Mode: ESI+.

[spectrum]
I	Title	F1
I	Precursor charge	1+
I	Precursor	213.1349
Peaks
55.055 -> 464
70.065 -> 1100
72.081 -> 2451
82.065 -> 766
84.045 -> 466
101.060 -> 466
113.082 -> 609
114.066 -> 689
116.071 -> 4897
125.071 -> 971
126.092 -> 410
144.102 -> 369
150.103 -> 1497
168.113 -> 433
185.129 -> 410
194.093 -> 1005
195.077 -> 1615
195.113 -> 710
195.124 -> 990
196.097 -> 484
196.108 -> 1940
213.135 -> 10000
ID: Ion formula C9H17N4O2+; adduct and structure open. Confidence 1.00. It comes off at 26 s.
Annotated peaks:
- 213.135 = C9H17N4O2+ (precursor)
- 196.108 = C9H14N3O2+ loss of NH3
- 195.124 = C9H15N4O+ loss of H2O
- 168.113 = C8H14N3O+ loss of CH3NO
- 150.103 = C8H12N3+ loss of CH5NO2
- 144.102 = C7H14NO2+ loss of C2H3N3
- 126.092 = C7H12NO+ loss of C2H5N3O
- 125.071 = C6H9N2O+ loss of C3H8N2O
- 116.071 = C5H10NO2+ loss of C4H7N3
- 114.066 = C4H8N3O+ loss of C5H9NO
- 113.082 = C4H9N4+
- 101.060 = C5H9O2+
- 84.045 = C4H6NO+
- 82.065 = C5H8N+
- 72.081 = C4H10N+
- 70.065 = C4H8N+
- 55.055 = C4H7+

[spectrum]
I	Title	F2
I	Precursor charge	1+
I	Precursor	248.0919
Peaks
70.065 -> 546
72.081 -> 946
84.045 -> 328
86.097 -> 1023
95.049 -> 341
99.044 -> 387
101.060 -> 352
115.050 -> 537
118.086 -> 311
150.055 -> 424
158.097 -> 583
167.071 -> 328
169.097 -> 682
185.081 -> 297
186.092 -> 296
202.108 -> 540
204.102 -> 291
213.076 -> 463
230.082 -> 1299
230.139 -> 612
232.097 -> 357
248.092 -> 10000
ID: Ion formula C13H14NO4+; adduct and structure open. Confidence 0.93. It comes off at 28 s.
Annotated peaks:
- 248.092 = C13H14NO4+ (precursor)
- 230.082 = C13H12NO3+ loss of H2O
- 204.102 = C12H14NO2+ loss of CO2
- 186.092 = C12H12NO+ loss of CH2O3
- 167.071 = C9H11O3+ loss of C4H3NO
- 158.097 = C11H12N+ loss of C2H2O4
- 150.055 = C8H8NO2+ loss of C5H6O2
- 101.060 = C5H9O2+
- 99.044 = C5H7O2+
- 95.049 = C6H7O+
- 84.045 = C4H6NO+
- 70.065 = C4H8N+

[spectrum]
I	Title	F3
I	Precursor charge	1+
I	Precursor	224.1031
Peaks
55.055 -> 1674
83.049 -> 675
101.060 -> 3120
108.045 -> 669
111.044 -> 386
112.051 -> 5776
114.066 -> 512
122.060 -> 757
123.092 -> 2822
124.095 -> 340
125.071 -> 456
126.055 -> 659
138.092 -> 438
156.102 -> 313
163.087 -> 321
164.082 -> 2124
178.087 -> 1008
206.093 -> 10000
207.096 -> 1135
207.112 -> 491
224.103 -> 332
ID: Ion formula C10H14N3O3+; adduct and structure open. Confidence 0.99. It comes off at 28 s.
Annotated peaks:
- 224.103 = C10H14N3O3+ (precursor)
- 206.093 = C10H12N3O2+ loss of H2O
- 164.082 = C8H10N3O+ loss of C2H4O2
- 138.092 = C8H12NO+ loss of C2H2N2O2
- 126.055 = C6H8NO2+ loss of C4H6N2O
- 125.071 = C6H9N2O+ loss of C4H5NO2
- 123.092 = C7H11N2+
- 122.060 = C7H8NO+
- 114.066 = C4H8N3O+
- 112.051 = C4H6N3O+
- 108.045 = C6H6NO+
- 101.060 = C5H9O2+
- 83.049 = C5H7O+
- 55.055 = C4H7+

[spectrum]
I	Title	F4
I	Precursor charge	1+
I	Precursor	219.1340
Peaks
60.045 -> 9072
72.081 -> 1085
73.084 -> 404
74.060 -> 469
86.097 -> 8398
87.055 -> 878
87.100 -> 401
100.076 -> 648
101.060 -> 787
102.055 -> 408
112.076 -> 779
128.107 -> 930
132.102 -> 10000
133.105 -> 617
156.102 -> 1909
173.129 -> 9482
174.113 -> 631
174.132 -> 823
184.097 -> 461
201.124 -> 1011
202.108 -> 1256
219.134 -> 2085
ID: C9H19N2O4+; most likely C9H18N2O4 as [M+H]+. No structure assigned. Class: Carboxylic acids and derivatives. Confidence 1.00. It comes off at 32 s.
Annotated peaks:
- 219.134 = C9H19N2O4+ (precursor)
- 202.108 = C9H16NO4+ loss of NH3
- 201.124 = C9H17N2O3+ loss of H2O
- 184.097 = C9H14NO3+ loss of H2O + NH3
- 174.113 = C8H16NO3+ loss of CH3NO
- 173.129 = C8H17N2O2+ loss of CH2O2
- 156.102 = C8H14NO2+ loss of CH5NO2
- 132.102 = C6H14NO2+ loss of C3H5NO2
- 128.107 = C7H14NO+ loss of C2H5NO3
- 112.076 = C6H10NO+
- 102.055 = C4H8NO2+
- 101.060 = C5H9O2+
- 100.076 = C5H10NO+
- 87.055 = C3H7N2O+
- 86.097 = C5H12N+
- 74.060 = C3H8NO+
- 72.081 = C4H10N+
- 60.045 = C2H6NO+
Possible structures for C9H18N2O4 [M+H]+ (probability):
- Ser-Ile, CCC(C)C(NC(=O)C(N)CO)C(=O)O, p=6%
- Serylleucine, CC(C)CC(NC(=O)C(N)CO)C(=O)O, p=5%
- not listed, p=89%

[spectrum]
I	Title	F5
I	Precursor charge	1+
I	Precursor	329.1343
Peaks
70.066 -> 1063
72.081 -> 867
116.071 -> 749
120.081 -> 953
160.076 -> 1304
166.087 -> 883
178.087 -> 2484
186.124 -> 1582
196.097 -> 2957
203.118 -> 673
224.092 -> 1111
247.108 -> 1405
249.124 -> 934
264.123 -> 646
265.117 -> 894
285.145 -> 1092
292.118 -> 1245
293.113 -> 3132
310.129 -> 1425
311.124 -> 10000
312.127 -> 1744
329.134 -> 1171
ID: C14H21N2O7+; most likely C14H20N2O7 as [M+H]+. No structure assigned. Confidence 0.95. It comes off at 35 s.
Annotated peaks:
- 329.134 = C14H21N2O7+ (precursor)
- 311.124 = C14H19N2O6+ loss of H2O
- 293.113 = C14H17N2O5+ loss of 2 H2O
- 285.145 = C13H21N2O5+ loss of CO2
- 249.124 = C13H17N2O3+ loss of CH4O4
- 247.108 = C13H15N2O3+ loss of CH6O4
- 224.092 = C11H14NO4+
- 203.118 = C12H15N2O+
- 196.097 = C10H14NO3+
- 178.087 = C10H12NO2+
- 166.087 = C9H12NO2+
- 160.076 = C10H10NO+
- 120.081 = C8H10N+
- 116.071 = C5H10NO2+
- 72.081 = C4H10N+
- 70.066 = C4H8N+

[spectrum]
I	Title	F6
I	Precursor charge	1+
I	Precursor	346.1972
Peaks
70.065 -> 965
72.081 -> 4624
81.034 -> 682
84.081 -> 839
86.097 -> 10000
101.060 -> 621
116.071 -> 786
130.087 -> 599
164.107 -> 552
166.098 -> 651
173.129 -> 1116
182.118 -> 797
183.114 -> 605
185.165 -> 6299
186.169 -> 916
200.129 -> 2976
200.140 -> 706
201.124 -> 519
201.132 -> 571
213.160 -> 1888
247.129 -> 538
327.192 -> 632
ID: C15H28N3O6+; most likely C15H27N3O6 as [M+H]+. No structure assigned. Confidence 0.87. It comes off at 36 s.
Annotated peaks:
- 247.129 = C10H19N2O5+ loss of C5H9NO
- 213.160 = C11H21N2O2+
- 201.124 = C9H17N2O3+
- 200.140 = C9H18N3O2+
- 200.129 = C10H18NO3+
- 185.165 = C10H21N2O+
- 183.114 = C9H15N2O2+
- 182.118 = C10H16NO2+
- 173.129 = C8H17N2O2+
- 166.098 = C8H12N3O+
- 164.107 = C10H14NO+
- 130.087 = C6H12NO2+
- 116.071 = C5H10NO2+
- 101.060 = C5H9O2+
- 86.097 = C5H12N+
- 84.081 = C5H10N+
- 81.034 = C5H5O+
- 72.081 = C4H10N+
- 70.065 = C4H8N+

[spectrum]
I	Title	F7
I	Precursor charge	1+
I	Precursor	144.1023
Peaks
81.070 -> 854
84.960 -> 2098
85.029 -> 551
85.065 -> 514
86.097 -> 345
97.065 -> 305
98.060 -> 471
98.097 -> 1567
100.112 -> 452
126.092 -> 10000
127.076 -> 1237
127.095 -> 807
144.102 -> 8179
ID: Ion formula C7H14NO2+; adduct and structure open. Confidence 0.97. It comes off at 38 s.
Annotated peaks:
- 144.102 = C7H14NO2+ (precursor)
- 127.076 = C7H11O2+ loss of NH3
- 126.092 = C7H12NO+ loss of H2O
- 100.112 = C6H14N+ loss of CO2
- 98.097 = C6H12N+ loss of CH2O2
- 98.060 = C5H8NO+ loss of C2H6O
- 85.065 = C5H9O+ loss of C2H5NO
- 85.029 = C4H5O2+ loss of C3H9N
- 81.070 = C6H9+ loss of CH5NO2

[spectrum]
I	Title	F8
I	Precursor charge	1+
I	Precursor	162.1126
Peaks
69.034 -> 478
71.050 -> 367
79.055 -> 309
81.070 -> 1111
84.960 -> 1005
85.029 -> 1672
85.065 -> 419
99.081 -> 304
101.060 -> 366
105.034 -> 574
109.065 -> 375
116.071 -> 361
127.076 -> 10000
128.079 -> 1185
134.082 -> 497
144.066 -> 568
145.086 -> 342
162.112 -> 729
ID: C7H16NO3+; most likely C7H12O3 as [M+NH4]+. No structure assigned. Confidence 0.93. It comes off at 41 s.
Annotated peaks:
- 162.112 = C7H16NO3+ (precursor)
- 127.076 = C7H11O2+ loss of H2O + NH3
- 85.065 = C5H9O+ loss of C2H7NO2
- 85.029 = C4H5O2+ loss of C3H11NO
- 81.070 = C6H9+ loss of CH7NO3
- 69.034 = C4H5O+ loss of C3H11NO2

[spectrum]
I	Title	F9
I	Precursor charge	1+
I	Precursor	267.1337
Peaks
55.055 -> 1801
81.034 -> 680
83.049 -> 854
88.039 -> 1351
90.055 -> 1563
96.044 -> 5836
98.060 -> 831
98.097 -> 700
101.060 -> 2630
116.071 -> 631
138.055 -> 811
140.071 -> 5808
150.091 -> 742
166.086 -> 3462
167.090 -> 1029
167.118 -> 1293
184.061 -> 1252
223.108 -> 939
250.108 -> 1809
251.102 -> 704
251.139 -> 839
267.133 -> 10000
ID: Not annotated. It comes off at 47 s.

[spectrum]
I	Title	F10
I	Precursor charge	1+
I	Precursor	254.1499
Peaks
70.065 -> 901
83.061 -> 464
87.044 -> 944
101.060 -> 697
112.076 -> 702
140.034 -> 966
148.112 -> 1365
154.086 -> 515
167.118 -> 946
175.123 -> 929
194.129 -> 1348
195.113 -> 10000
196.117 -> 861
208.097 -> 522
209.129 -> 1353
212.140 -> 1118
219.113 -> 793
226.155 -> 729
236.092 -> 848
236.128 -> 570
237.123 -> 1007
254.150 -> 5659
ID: Formula only (level 4): C12H19N3O3, [M+H]+. It comes off at 49 s.
Annotated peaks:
- 254.150 = C12H20N3O3+ (precursor)
- 226.155 = C11H20N3O2+ loss of CO
- 219.113 = C12H15N2O2+ loss of H2O + NH3
- 212.140 = C10H18N3O2+ loss of C2H2O
- 209.129 = C11H17N2O2+ loss of CH3NO
- 208.097 = C11H14NO3+ loss of CH6N2
- 195.113 = C10H15N2O2+ loss of C2H5NO
- 194.129 = C10H16N3O+ loss of C2H4O2
- 175.123 = C11H15N2+ loss of CH5NO3
- 167.118 = C9H15N2O+ loss of C3H5NO2
- 154.086 = C8H12NO2+
- 148.112 = C10H14N+
- 140.034 = C6H6NO3+
- 112.076 = C6H10NO+
- 101.060 = C5H9O2+
- 87.044 = C4H7O2+
- 83.061 = C4H7N2+
- 70.065 = C4H8N+

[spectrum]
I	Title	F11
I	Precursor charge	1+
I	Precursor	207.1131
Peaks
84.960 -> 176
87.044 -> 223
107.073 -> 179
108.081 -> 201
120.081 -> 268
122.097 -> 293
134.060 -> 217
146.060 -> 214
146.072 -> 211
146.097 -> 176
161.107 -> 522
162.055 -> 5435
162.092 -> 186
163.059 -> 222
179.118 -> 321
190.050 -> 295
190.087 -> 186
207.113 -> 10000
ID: Ion formula probably C11H15N2O2+. Confidence 0.68. It comes off at 49 s.
Annotated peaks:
- 207.113 = C11H15N2O2+ (precursor)
- 179.118 = C10H15N2O+ loss of CO
- 162.055 = C9H8NO2+ loss of C2H7N
- 161.107 = C10H13N2+ loss of CH2O2
- 122.097 = C8H12N+ loss of C3H3NO2
- 120.081 = C8H10N+ loss of C3H5NO2
- 87.044 = C4H7O2+

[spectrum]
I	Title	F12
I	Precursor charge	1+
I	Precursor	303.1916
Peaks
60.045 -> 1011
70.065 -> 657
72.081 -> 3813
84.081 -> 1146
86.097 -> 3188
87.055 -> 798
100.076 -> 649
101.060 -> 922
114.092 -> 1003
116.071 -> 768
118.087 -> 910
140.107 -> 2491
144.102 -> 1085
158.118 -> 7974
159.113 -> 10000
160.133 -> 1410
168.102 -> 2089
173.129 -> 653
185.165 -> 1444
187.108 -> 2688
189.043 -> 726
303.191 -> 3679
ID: C14H27N2O5+; most likely C14H26N2O5 as [M+H]+. No structure assigned. Confidence 0.97. It comes off at 51 s.
Annotated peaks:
- 303.191 = C14H27N2O5+ (precursor)
- 187.108 = C8H15N2O3+
- 185.165 = C10H21N2O+
- 173.129 = C8H17N2O2+
- 168.102 = C9H14NO2+
- 160.133 = C8H18NO2+
- 159.113 = C7H15N2O2+
- 158.118 = C8H16NO2+
- 144.102 = C7H14NO2+
- 140.107 = C8H14NO+
- 118.087 = C5H12NO2+
- 116.071 = C5H10NO2+
- 114.092 = C6H12NO+
- 101.060 = C5H9O2+
- 100.076 = C5H10NO+
- 87.055 = C3H7N2O+
- 86.097 = C5H12N+
- 84.081 = C5H10N+
- 72.081 = C4H10N+
- 70.065 = C4H8N+
- 60.045 = C2H6NO+

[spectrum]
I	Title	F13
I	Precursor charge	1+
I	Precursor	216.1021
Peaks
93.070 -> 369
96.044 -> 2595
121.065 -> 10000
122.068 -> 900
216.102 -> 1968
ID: C13H14NO2+; most likely C13H13NO2 as [M+H]+. No structure assigned. Confidence 0.80. It comes off at 53 s.
Annotated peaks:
- 216.102 = C13H14NO2+ (precursor)
- 121.065 = C8H9O+ loss of C5H5NO
- 96.044 = C5H6NO+

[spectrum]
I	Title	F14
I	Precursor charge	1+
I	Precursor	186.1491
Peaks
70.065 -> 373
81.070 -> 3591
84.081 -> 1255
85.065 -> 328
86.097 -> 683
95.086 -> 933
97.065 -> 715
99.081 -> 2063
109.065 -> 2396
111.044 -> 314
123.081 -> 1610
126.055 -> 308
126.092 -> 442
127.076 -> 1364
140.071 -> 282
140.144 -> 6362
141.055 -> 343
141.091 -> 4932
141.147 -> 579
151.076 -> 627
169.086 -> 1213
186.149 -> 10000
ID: C10H20NO2+; most likely C10H19NO2 as [M+H]+. No structure assigned. Confidence 0.97. It comes off at 53 s.
Annotated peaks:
- 186.149 = C10H20NO2+ (precursor)
- 141.091 = C8H13O2+ loss of C2H7N
- 140.144 = C9H18N+ loss of CH2O2
- 127.076 = C7H11O2+ loss of C3H9N
- 126.092 = C7H12NO+ loss of C3H8O
- 123.081 = C8H11O+ loss of C2H9NO
- 109.065 = C7H9O+ loss of C3H11NO
- 99.081 = C6H11O+ loss of C4H9NO
- 97.065 = C6H9O+ loss of C4H11NO
- 95.086 = C7H11+ loss of C3H9NO2
- 86.097 = C5H12N+
- 85.065 = C5H9O+
- 84.081 = C5H10N+
- 81.070 = C6H9+
- 70.065 = C4H8N+

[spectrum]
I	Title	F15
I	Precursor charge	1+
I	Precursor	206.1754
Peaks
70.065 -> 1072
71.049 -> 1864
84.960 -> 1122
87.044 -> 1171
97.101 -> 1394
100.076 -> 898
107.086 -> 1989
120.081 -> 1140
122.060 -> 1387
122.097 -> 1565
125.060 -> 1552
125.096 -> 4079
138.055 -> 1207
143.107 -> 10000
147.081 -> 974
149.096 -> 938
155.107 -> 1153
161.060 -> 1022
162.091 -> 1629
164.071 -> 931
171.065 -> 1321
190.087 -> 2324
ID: C10H24NO3+; most likely C10H20O3 as [M+NH4]+. No structure assigned. Confidence 0.94. It comes off at 58 s.
Annotated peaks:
- 143.107 = C8H15O2+ loss of C2H9NO
- 125.096 = C8H13O+ loss of C2H11NO2
- 107.086 = C8H11+ loss of C2H13NO3
- 97.101 = C7H13+
- 87.044 = C4H7O2+
- 71.049 = C4H7O+

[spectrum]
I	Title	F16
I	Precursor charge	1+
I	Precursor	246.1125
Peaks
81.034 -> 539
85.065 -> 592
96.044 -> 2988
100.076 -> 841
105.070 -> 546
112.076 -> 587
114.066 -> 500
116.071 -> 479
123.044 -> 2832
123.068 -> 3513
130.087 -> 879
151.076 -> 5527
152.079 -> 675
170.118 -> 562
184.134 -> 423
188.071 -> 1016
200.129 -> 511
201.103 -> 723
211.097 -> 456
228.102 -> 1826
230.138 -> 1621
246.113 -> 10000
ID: Ion formula C14H16NO3+; adduct and structure open. Confidence 0.98. It comes off at 65 s.
Annotated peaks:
- 246.113 = C14H16NO3+ (precursor)
- 228.102 = C14H14NO2+ loss of H2O
- 188.071 = C11H10NO2+ loss of C3H6O
- 151.076 = C9H11O2+ loss of C5H5NO
- 130.087 = C6H12NO2+
- 123.068 = C7H9NO+•
- 123.044 = C7H7O2+
- 116.071 = C5H10NO2+
- 112.076 = C6H10NO+
- 105.070 = C8H9+
- 100.076 = C5H10NO+
- 96.044 = C5H6NO+
- 85.065 = C5H9O+
- 81.034 = C5H5O+

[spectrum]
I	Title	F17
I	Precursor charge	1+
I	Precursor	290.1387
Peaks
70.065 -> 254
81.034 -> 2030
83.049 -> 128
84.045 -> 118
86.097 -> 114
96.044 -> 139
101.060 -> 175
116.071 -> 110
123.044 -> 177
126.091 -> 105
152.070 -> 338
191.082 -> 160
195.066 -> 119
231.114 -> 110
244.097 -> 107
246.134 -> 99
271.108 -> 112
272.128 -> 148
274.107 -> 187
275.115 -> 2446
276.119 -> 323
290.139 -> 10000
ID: Ion formula C16H20NO4+; adduct and structure open. Confidence 0.99. It comes off at 71 s.
Annotated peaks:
- 290.139 = C16H20NO4+ (precursor)
- 275.115 = C15H17NO4+•
- 274.107 = C15H16NO4+ loss of CH4
- 272.128 = C16H18NO3+ loss of H2O
- 244.097 = C14H14NO3+ loss of C2H6O
- 195.066 = C10H11O4+ loss of C6H9N
- 152.070 = C8H10NO2+
- 126.091 = C7H12NO+
- 123.044 = C7H7O2+
- 116.071 = C5H10NO2+
- 101.060 = C5H9O2+
- 96.044 = C5H6NO+
- 86.097 = C5H12N+
- 84.045 = C4H6NO+
- 83.049 = C5H7O+
- 81.034 = C5H5O+
- 70.065 = C4H8N+

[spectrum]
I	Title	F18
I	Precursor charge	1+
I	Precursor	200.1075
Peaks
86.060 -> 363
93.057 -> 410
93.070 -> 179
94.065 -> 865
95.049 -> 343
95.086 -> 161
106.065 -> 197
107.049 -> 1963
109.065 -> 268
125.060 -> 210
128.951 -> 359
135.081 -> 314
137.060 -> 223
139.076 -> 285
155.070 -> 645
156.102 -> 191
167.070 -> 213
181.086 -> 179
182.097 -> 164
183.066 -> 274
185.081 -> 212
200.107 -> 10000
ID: C13H14NO+; most likely C13H13NO as [M+H]+. No structure assigned. Confidence 0.95. It comes off at 73 s.
Annotated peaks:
- 200.107 = C13H14NO+ (precursor)
- 182.097 = C13H12N+ loss of H2O
- 135.081 = C9H11O+ loss of C4H3N
- 109.065 = C7H9O+ loss of C6H5N
- 107.049 = C7H7O+ loss of C6H7N
- 106.065 = C7H8N+ loss of C6H6O
- 95.086 = C7H11+
- 95.049 = C6H7O+
- 94.065 = C6H8N+
- 93.070 = C7H9+
- 93.057 = C6H7N+•
- 86.060 = C4H8NO+

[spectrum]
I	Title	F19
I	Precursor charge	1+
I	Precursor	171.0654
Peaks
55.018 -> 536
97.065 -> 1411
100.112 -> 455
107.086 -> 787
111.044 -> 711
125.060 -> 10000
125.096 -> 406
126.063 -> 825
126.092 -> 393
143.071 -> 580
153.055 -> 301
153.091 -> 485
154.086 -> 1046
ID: Ion formula C8H11O4+; adduct and structure open. Confidence 1.00. It comes off at 75 s.
Annotated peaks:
- 143.071 = C7H11O3+ loss of CO
- 125.060 = C7H9O2+ loss of CH2O2
- 111.044 = C6H7O2+ loss of C2H4O2
- 97.065 = C6H9O+ loss of C2H2O3
- 55.018 = C3H3O+

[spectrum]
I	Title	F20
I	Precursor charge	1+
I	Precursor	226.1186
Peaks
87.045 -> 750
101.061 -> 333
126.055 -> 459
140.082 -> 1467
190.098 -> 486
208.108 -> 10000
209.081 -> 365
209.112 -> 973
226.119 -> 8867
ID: C10H16N3O3+; most likely C10H15N3O3 as [M+H]+. No structure assigned. Confidence 0.96. It comes off at 75 s.
Annotated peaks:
- 226.119 = C10H16N3O3+ (precursor)
- 208.108 = C10H14N3O2+ loss of H2O
- 190.098 = C10H12N3O+ loss of 2 H2O
- 140.082 = C6H10N3O+ loss of C4H6O2
- 126.055 = C6H8NO2+
- 87.045 = C4H7O2+
Possible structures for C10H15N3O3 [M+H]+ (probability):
- O=C(O)CCCn1nc2n(c1=O)CCCC2, p=7%
- 4-[(4-methoxy-6-methylpyrimidin-2-yl)amino]butanoic acid, COc1cc(C)nc(NCCCC(=O)O)n1, p=7%
- not listed, p=86%

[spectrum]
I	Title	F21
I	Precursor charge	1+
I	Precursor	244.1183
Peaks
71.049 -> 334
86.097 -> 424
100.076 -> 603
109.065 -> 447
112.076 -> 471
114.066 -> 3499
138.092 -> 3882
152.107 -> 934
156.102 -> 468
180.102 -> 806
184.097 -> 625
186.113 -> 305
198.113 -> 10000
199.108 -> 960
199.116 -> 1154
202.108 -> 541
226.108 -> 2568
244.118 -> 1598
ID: C11H18NO5+; most likely C11H17NO5 as [M+H]+. No structure assigned. Confidence 0.95. It comes off at 75 s.
Annotated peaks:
- 244.118 = C11H18NO5+ (precursor)
- 226.108 = C11H16NO4+ loss of H2O
- 202.108 = C9H16NO4+ loss of C2H2O
- 198.113 = C10H16NO3+ loss of CH2O2
- 184.097 = C9H14NO3+ loss of C2H4O2
- 180.102 = C10H14NO2+ loss of CH2O2 + H2O
- 156.102 = C8H14NO2+ loss of C3H4O3
- 152.107 = C9H14NO+ loss of C2H4O4
- 138.092 = C8H12NO+
- 112.076 = C6H10NO+
- 109.065 = C7H9O+
- 100.076 = C5H10NO+
- 86.097 = C5H12N+
Possible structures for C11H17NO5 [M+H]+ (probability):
- O=C(O)CCCC(C(=O)O)N1CCCCC1=O (in silico), p=8%
- CC(C)C(NC(=O)CC=CCC(=O)O)C(=O)O (in silico), p=5%
- not listed, p=87%

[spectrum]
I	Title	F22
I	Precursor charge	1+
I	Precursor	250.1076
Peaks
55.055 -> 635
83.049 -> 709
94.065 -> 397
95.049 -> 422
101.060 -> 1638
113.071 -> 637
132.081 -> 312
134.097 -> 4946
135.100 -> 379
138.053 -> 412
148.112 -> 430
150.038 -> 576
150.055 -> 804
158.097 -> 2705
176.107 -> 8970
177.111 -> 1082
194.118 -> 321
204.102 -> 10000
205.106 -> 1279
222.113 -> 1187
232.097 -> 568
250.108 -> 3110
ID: Ion formula C13H16NO4+; adduct and structure open. Confidence 1.00. It comes off at 77 s.
Annotated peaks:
- 250.108 = C13H16NO4+ (precursor)
- 232.097 = C13H14NO3+ loss of H2O
- 222.113 = C12H16NO3+ loss of CO
- 204.102 = C12H14NO2+ loss of CH2O2
- 176.107 = C11H14NO+ loss of C2H2O3
- 158.097 = C11H12N+ loss of C2H4O4
- 150.055 = C8H8NO2+
- 148.112 = C10H14N+
- 134.097 = C9H12N+
- 101.060 = C5H9O2+
- 95.049 = C6H7O+
- 83.049 = C5H7O+
- 55.055 = C4H7+

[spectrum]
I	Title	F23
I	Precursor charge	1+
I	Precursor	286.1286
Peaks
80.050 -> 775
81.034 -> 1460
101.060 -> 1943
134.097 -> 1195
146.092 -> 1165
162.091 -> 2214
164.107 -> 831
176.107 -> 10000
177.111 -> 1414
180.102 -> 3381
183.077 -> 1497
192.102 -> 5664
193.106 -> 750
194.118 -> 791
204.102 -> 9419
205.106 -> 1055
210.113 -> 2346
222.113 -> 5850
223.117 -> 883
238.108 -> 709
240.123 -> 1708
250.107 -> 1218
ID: C13H20NO6+; most likely C13H19NO6 as [M+H]+. No structure assigned. Confidence 0.95. It comes off at 78 s.
Annotated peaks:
- 250.107 = C13H16NO4+ loss of 2 H2O
- 240.123 = C12H18NO4+ loss of CH2O2
- 238.108 = C12H16NO4+ loss of CH4O2
- 222.113 = C12H16NO3+ loss of CH2O2 + H2O
- 210.113 = C11H16NO3+ loss of C2H4O3
- 204.102 = C12H14NO2+ loss of CH6O4
- 194.118 = C11H16NO2+ loss of C2H4O4
- 192.102 = C11H14NO2+ loss of C2H6O4
- 180.102 = C10H14NO2+
- 176.107 = C11H14NO+
- 164.107 = C10H14NO+
- 162.091 = C10H12NO+
- 134.097 = C9H12N+
- 101.060 = C5H9O2+
- 81.034 = C5H5O+
- 80.050 = C5H6N+

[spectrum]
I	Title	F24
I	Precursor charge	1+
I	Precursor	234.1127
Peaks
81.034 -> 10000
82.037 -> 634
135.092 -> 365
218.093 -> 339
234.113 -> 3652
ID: Ion formula C13H16NO3+; adduct and structure open. Confidence 1.00. It comes off at 79 s.
Annotated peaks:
- 234.113 = C13H16NO3+ (precursor)
- 81.034 = C5H5O+

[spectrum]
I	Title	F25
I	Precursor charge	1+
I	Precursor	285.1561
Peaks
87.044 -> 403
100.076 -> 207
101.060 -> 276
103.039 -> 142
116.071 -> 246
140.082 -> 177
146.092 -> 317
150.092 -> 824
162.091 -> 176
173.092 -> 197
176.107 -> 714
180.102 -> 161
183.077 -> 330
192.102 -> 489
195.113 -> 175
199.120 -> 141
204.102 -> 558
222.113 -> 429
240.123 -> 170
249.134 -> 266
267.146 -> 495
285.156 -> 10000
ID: Formula C12H20N4O4 ([M+H]+), rings plus double bonds: 5. No structure assigned. It comes off at 80 s.
Annotated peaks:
- 285.156 = C12H21N4O4+ (precursor)
- 267.146 = C12H19N4O3+ loss of H2O
- 249.134 = C12H17N4O2+ loss of 2 H2O
- 199.120 = C8H15N4O2+ loss of C4H6O2
- 195.113 = C10H15N2O2+ loss of C2H6N2O2
- 192.102 = C11H14NO2+ loss of CH7N3O2
- 183.077 = C8H11N2O3+
- 180.102 = C10H14NO2+
- 176.107 = C11H14NO+
- 173.092 = C7H13N2O3+
- 162.091 = C10H12NO+
- 150.092 = C9H12NO+
- 146.092 = C5H12N3O2+
- 140.082 = C6H10N3O+
- 116.071 = C5H10NO2+
- 103.039 = C4H7O3+
- 101.060 = C5H9O2+
- 100.076 = C5H10NO+
- 87.044 = C4H7O2+

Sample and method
Source: Homo sapiens
Instrument: Q Exactive
Study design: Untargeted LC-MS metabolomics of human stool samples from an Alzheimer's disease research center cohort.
This injection: material: stool
Study: U19 Stanford ADRC Samples
MassIVE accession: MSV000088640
